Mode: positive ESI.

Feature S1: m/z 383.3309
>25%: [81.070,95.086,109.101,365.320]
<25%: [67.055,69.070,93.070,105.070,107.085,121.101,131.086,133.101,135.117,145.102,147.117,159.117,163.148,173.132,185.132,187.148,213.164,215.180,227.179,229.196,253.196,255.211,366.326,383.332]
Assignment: The ion is C27H43O+. RT = 300 s

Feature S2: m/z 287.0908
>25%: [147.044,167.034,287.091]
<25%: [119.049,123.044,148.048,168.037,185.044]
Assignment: Level 2: Sakuranetin | C16H14O5 | [M+H]+ | COc1cc(O)c2c(c1)OC(c1ccc(O)cc1)CC2=O. RT = 300 s

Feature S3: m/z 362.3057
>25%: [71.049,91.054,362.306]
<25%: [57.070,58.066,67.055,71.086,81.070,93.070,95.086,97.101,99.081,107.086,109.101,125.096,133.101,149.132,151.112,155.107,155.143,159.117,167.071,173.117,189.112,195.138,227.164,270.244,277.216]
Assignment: C23H40NO2+; most likely C23H40NO2 as [M]+. No structure assigned. RT = 302 s.
Candidates for C23H40NO2 [M]+, with the chance of each: C[N+](C)(CCCCCCCCCCCCCC(=O)O)Cc1ccccc1, p=0.49; not listed, p=0.51

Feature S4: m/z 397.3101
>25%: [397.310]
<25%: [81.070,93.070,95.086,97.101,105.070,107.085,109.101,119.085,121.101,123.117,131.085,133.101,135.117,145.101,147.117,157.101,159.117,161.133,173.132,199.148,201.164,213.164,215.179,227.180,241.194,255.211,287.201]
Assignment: Main product ions: 159.117 C12H15+, 145.101 C11H13+. The ion is C27H41O2+. Likely class: Steroids and steroid derivatives. RT = 303 s

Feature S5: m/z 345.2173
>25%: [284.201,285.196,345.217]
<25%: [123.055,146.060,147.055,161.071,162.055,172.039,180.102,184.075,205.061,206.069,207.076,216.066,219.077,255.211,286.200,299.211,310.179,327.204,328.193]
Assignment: Fragment formulas: 285.196 C18H25N2O+, 284.201 C19H26NO+, 219.077 C11H11N2O3+, 180.102 C10H14NO2+, 147.055 C8H7N2O+, 146.060 C9H8NO+. C20H29N2O3+; most likely C20H28N2O3 as [M+H]+. No structure assigned. RT = 306 s

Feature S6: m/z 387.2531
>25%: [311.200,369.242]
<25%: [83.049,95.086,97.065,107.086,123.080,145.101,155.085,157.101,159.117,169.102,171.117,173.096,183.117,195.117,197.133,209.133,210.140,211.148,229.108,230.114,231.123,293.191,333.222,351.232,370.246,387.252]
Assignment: Fragments: 369.242 C24H33O3+, 311.200 C21H27O2+. The ion is C24H35O4+. Likely class: Steroids and steroid derivatives. RT = 307 s

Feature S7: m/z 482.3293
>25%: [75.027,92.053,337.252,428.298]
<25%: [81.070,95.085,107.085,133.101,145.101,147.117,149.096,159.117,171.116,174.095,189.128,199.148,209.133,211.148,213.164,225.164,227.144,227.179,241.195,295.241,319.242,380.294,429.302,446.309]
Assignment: Assigned ions: 428.298 C27H42NOS+, 75.027 C3H7S+. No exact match. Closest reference: Met-CA, CSCCC(NC(=O)CCC(C)C1CCC2C3C(O)CC4CC(O)CCC4(C)C3CC(O)C12C)C(=O)O ([M+H]+ 540.3353), shifted by -58.0055 (-C2H2O2). (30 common, 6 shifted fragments) So [M+H]+ of C27H47NO4S. The scaffold is a hypothesis. RT = 308 s

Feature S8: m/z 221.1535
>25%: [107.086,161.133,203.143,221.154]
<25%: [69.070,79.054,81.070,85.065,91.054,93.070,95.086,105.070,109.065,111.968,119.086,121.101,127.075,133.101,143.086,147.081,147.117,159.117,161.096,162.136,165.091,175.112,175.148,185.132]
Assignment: C14H21O2+; most likely C14H20O2 as [M+H]+. No structure assigned. RT = 309 s

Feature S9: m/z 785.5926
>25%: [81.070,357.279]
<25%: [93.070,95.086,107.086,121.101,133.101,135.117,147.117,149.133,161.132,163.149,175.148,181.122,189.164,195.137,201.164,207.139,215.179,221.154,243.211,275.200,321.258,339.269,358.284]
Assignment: Assigned ions: 357.279 C24H37O2+, 81.070 C6H9+. The ion is C48H81O8+. RT = 310 s.
Candidates for C24H40O4 [2M+H]+, with the chance of each: Hyodeoxycholic acid, CC(CCC(=O)O)C1CCC2C3CC(O)C4CC(O)CCC4(C)C3CCC12C, p=0.30; ChenoDeoxyCholic acid, CC(CCC(=O)O)C1CCC2C3C(O)CC4CC(O)CCC4(C)C3CCC12C, p=0.12; CC(CCC(=O)O)C1CCC2C3CCC4CC(O)CCC4(C)C3C(O)CC12C, p=0.04; not listed, p=0.54

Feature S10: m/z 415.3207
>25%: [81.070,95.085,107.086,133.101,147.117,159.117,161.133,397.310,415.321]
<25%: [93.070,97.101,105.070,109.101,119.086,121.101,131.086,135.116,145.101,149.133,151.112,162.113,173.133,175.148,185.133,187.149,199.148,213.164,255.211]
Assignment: Peaks explained: 397.310 C27H41O2+, 161.133 C12H17+, 147.117 C11H15+, 133.101 C10H13+, 95.085 C7H11+, 81.070 C6H9+. The ion is C27H43O3+. Likely class: Steroids and steroid derivatives. RT = 311 s

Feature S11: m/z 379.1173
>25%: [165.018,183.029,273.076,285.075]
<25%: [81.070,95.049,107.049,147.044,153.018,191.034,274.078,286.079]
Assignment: C22H19O6+; most likely C22H18O6 as [M+H]+. No structure assigned. Likely class: Diarylheptanoids. RT = 313 s.
Candidates for C22H18O6 [M+H]+, with the chance of each: Phelligrin A, O=C1CC(c2ccc(O)cc2)Oc2cc(O)c(Cc3ccccc3O)c(O)c21, p=0.13; O=C1CC(c2ccc(O)cc2)Oc2c(Cc3ccccc3O)c(O)cc(O)c21 (in silico), p=0.04; not listed, p=0.83

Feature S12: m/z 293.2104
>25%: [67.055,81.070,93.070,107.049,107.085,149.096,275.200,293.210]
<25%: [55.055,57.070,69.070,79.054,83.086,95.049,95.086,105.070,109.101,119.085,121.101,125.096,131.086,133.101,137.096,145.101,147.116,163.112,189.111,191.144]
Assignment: The ion is C18H29O3+. RT = 313 s

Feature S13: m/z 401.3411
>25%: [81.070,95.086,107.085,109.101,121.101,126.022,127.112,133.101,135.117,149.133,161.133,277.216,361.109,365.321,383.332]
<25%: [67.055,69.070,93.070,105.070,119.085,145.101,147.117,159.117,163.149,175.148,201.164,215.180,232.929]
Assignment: Main product ions: 383.332 C27H43O+, 277.216 C18H29O2+, 95.086 C7H11+. The ion is C27H45O2+. RT = 313 s

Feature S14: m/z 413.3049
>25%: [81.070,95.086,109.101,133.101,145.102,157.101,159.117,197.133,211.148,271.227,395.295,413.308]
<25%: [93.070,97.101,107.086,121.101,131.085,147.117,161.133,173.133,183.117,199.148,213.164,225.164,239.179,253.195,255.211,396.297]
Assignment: Fragments: 395.295 C27H39O2+, 211.148 C16H19+, 197.133 C15H17+, 157.101 C12H13+, 145.102 C11H13+, 95.086 C7H11+. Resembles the [M+H-2H2O]+ spectrum of trihydroxycholestanoic acid (CC(CCCC(C)C1CCC2C3C(O)CC4CC(O)CCC4(C)C3CC(O)C12C)C(=O)O, m/z 415.3207); the precursor differs by -H2. (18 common, 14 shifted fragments) Ion formula C27H41O3+. The link is tentative. RT = 315 s

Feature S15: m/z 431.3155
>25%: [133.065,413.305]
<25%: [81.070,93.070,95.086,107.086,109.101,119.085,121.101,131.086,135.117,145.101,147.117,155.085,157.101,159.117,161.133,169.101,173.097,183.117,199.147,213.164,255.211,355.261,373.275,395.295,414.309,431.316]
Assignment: The ion is C27H43O4+. RT = 315 s

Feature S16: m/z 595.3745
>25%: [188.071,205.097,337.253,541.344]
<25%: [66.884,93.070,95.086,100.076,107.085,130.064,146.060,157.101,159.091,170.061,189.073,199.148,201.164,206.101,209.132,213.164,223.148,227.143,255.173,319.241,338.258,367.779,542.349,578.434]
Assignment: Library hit: Trp-CA; C35H50N2O6; [M+H]+; CC(CCC(=O)NC(Cc1c[nH]c2ccccc12)C(=O)O)C1CCC2C3C(O)CC4CC(O)CCC4(C)C3CC(O)C12C. Alternative with the same formula: Trp-bMCA (CC(CCC(=O)NC(Cc1c[nH]c2ccccc12)C(=O)O)C1CCC2C3C(O)C(O)C4CC(O)CCC4(C)C3CCC12C). RT = 316 s

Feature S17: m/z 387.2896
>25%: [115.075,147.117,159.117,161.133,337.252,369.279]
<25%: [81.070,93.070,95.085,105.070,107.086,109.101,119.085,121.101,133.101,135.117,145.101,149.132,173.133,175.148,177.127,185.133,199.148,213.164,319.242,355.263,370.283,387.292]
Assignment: The ion is C25H39O3+. Likely class: Steroids and steroid derivatives. RT = 316 s

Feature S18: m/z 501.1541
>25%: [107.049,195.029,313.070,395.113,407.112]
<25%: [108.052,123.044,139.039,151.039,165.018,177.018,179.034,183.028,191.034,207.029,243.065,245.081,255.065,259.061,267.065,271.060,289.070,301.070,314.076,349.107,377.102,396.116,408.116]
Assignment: C29H25O8+; most likely C29H24O8 as [M+H]+. No structure assigned. Likely class: Diarylheptanoids. RT = 317 s.
Candidates for C29H24O8 [M+H]+, with the chance of each: gericudranin D, O=C1c2c(O)c(Cc3ccc(O)cc3)c(O)c(Cc3ccc(O)cc3)c2OC(c2ccc(O)cc2)C1O, p=0.14; not listed, p=0.86

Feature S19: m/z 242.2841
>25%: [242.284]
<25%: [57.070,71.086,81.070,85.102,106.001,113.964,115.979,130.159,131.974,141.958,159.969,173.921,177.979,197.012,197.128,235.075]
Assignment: The ion is C16H36N+. Likely class: Organonitrogen compounds. RT = 318 s

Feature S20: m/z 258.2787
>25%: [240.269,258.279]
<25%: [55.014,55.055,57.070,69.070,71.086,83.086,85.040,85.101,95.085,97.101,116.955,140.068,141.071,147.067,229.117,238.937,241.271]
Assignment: Fragment formulas: 240.269 C16H34N+, 97.101 C7H13+, 83.086 C6H11+, 69.070 C5H9+, 57.070 C4H9+, 55.055 C4H7+. C16H36NO+; most likely C16H35NO as [M+H]+. No structure assigned. RT = 318 s.
Candidates for C16H35NO [M+H]+, with the chance of each: 1-aminohexadecan-2-ol, CCCCCCCCCCCCCCC(O)CN, p=0.22; CCCCCCCCCCCCC(O)CCCN (in silico), p=0.03; not listed, p=0.75

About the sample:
Source: Mus musculus
Instrument: Q Exactive
Preparation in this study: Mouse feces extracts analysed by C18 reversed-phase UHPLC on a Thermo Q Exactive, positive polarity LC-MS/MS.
Genotype: Fpr1 knockout
Material: feces
Medium: high-fat diet
Study: SEED - Fpr1
